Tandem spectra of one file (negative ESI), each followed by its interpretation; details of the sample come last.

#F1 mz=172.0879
111.081 : 0.068
127.076 : 0.031
127.113 : 0.208
130.087 : 0.030
131.061 : 0.060 C8H7N2-
144.045 : 0.024
154.947 : 0.023
156.057 : 1.000 C9H6N3-
157.065 : 0.136 C9H7N3-•
Assignment: C10H10N3-; most likely C10H11N3 as [M-H]-. No structure assigned. Confidence 0.96. CE 35.

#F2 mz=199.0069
79.957 : 0.057
119.050 : 1.000 C8H7O-
120.053 : 0.039
135.045 : 0.017
184.088 : 0.019
185.096 : 0.018
Assignment: C8H7O4S-; most likely C8H8O4S as [M-H]-. No structure assigned. Confidence 1.00. CE 35.
Candidates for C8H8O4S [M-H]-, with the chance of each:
- (3-ethenylphenyl)oxidanesulfonic acid, C=Cc1cccc(OS(=O)(=O)O)c1: 0.19
- 4-vinylphenol sulfate, C=Cc1ccc(OS(=O)(=O)O)cc1: 0.09
- 2-phenylethenyl hydrogen sulfate, O=S(=O)(O)OC=Cc1ccccc1: 0.04
- something else: 0.68

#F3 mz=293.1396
89.024 : 0.014
96.969 : 0.029
121.029 : 0.465 C7H5O2-
122.032 : 0.026
143.107 : 0.091 C8H15O2-
145.123 : 1.000 C8H17O2-
146.126 : 0.052
157.011 : 0.102
191.074 : 0.075
219.138 : 0.019
224.999 : 0.011
231.175 : 0.014
235.084 : 0.016
248.165 : 0.149
249.112 : 0.015
249.150 : 0.056 C15H21O3-
249.169 : 0.048
249.186 : 0.032
250.029 : 0.010
250.154 : 0.016
275.094 : 0.013
275.165 : 0.026
Assignment: C16H21O5-; most likely C16H22O5 as [M-H]-. No structure assigned. Class: Benzene and substituted derivatives. Confidence 0.96. CE 35.
Candidates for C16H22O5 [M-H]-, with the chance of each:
- Mono(2-ethyl-5-hydroxyhexyl)phthalate, CCC(CCC(C)O)COC(=O)c1ccccc1C(=O)O: 0.30
- something else: 0.70

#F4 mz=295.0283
171.082 : 0.038
215.071 : 1.000 C13H11O3-
216.075 : 0.055
251.038 : 0.138 C12H11O4S-
Assignment: C13H11O6S-; most likely C13H12O6S as [M-H]-. No structure assigned. Confidence 0.97. CE 35.
Candidates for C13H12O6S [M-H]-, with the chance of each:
- Desmethylnaproxen-6-O-sulfate, CC(C(=O)O)c1ccc2cc(OS(=O)(=O)O)ccc2c1: 0.47
- something else: 0.53

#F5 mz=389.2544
329.233 : 1.000 C18H33O5-
330.237 : 0.143
347.244 : 0.058 C18H35O6-
Assignment: The ion is C20H37O7-. Confidence 0.99. CE 35.

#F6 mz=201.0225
79.957 : 0.353
89.024 : 0.031
111.899 : 0.013
119.050 : 0.012
120.053 : 0.013
121.066 : 1.000 C8H9O-
122.069 : 0.054
125.097 : 0.037
127.112 : 0.045
137.061 : 0.070 C8H9O2-
137.097 : 0.012
137.899 : 0.014
139.113 : 0.050
143.107 : 0.059
155.107 : 0.056
156.959 : 0.011
157.123 : 0.023
157.942 : 0.015
165.092 : 0.068
171.102 : 0.032
172.886 : 0.129
173.060 : 0.011
173.886 : 0.010
183.102 : 0.041
186.068 : 0.013
Assignment: C8H9O4S-; most likely C8H10O4S as [M-H]-. No structure assigned. Confidence 0.97. CE 35.
Candidates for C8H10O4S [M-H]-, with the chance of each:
- 4-ethylphenyl hydrogen sulfate, CCc1ccc(OS(=O)(=O)O)cc1: 0.18
- 3-ethylphenyl sulfate, CCc1cccc(OS(=O)(=O)O)c1: 0.13
- 2,5-dimethylphenyl hydrogen sulfate, Cc1ccc(C)c(OS(=O)(=O)O)c1: 0.04
- 2,4-dimethylphenyl hydrogen sulfate, Cc1ccc(OS(=O)(=O)O)c(C)c1: 0.04
- something else: 0.61

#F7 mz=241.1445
179.144 : 1.000 C12H19O-
180.148 : 0.106
197.155 : 0.028
223.134 : 0.789 C13H19O3-
224.137 : 0.084
241.145 : 0.336 C13H21O4- precursor
Assignment: C13H21O4-; most likely C13H22O4 as [M-H]-. No structure assigned. Confidence 0.91. CE 35.

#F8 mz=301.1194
214.124 : 0.024
229.098 : 0.039
241.098 : 0.080 C14H13N2O2-
256.122 : 0.014
257.129 : 1.000 C15H17N2O2-
258.133 : 0.102
283.109 : 0.010
Assignment: C16H17N2O4-; most likely C16H18N2O4 as [M-H]-. No structure assigned. Confidence 0.96. CE 35.

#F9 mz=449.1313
351.163 : 1.000 C19H27O4S-
352.166 : 0.190
369.174 : 0.267 C19H29O5S-
370.177 : 0.050
381.155 : 0.022
419.317 : 0.012
431.352 : 0.014
Assignment: C19H29O8S2-; most likely C19H30O8S2 as [M-H]-. No structure assigned. Confidence 0.91. CE 35.
Candidates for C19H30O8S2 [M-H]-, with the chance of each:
- androstenediol (3beta,17beta) disulfate, CC12CCC(OS(=O)(=O)O)CC1=CCC1C2CCC2(C)C(OS(=O)(=O)O)CCC12: 0.48
- CC12CCC(O)C=C1CCC1C2CCC2(C)C(OS(=O)(=O)OS(=O)(=O)O)CCC12: 0.04
- something else: 0.48

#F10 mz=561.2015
254.982 : 0.022
385.169 : 0.032
385.296 : 0.025
386.201 : 0.014
473.127 : 0.012
481.244 : 1.000 C25H37O9-
482.247 : 0.173
493.243 : 0.017
Assignment: C25H37O12S-; most likely C25H38O12S as [M-H]-. No structure assigned. Confidence 0.95. CE 35.

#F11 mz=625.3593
357.280 : 0.055 C24H37O2-
375.290 : 0.068 C24H39O3-
447.296 : 0.019
448.300 : 0.066
449.327 : 1.000 C27H45O5-
450.330 : 0.151
520.304 : 0.975 C29H44O8-•
521.307 : 0.606
522.310 : 0.072
533.312 : 0.025
545.348 : 0.014
551.322 : 0.726 C30H47O9-
552.325 : 0.141
563.358 : 0.385 C32H51O8-
564.365 : 0.079
565.278 : 0.012
565.332 : 0.013
566.285 : 0.017
580.304 : 0.012
607.348 : 0.168 C33H51O10-
608.353 : 0.033
Assignment: The ion is C33H53O11-. Confidence 0.94. CE 35.

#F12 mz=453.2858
385.238 : 0.039
407.280 : 1.000 C24H39O5-
408.283 : 0.192
Assignment: The ion is C25H41O7-. Confidence 0.94. CE 35.
